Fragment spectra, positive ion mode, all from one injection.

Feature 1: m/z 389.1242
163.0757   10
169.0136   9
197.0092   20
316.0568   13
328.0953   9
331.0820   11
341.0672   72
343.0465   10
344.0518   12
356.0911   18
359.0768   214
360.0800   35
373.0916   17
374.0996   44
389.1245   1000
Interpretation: Neutral formula C20H20O8 ([M+H]+); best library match 5-Demethylnobiletin, SMILES COc1ccc(-c2cc(=O)c3c(O)c(OC)c(OC)c(OC)c3o2)cc1OC. tR 364 s.

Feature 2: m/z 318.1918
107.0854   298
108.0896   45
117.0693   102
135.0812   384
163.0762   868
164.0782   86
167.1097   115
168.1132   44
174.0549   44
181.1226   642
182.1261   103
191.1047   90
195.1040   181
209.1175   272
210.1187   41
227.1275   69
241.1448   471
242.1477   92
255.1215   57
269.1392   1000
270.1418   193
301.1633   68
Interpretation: Likely formula C15H24O6 ([M+NH4]+, ion C15H28NO6+). Confidence 0.95. tR 342 s.

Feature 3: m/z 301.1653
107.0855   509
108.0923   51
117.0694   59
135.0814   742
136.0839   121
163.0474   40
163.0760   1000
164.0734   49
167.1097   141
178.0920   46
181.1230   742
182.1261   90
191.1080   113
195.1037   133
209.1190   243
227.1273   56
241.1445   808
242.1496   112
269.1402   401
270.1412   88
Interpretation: Likely formula C15H24O6 ([M+H]+, ion C15H25O6+). Confidence 0.97. tR 342 s.

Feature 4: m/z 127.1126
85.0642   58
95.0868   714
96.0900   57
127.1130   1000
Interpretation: Composition C8H15O+; not identified further. Confidence 0.96. tR 369 s.

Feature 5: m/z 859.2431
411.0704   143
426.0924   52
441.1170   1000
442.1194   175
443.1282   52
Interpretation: Composition C42H44NaO18+; not identified further. Confidence 0.95. tR 341 s.

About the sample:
Organism or sample type: Citrus sinensis
Acquired on: maXis 4G
Preparation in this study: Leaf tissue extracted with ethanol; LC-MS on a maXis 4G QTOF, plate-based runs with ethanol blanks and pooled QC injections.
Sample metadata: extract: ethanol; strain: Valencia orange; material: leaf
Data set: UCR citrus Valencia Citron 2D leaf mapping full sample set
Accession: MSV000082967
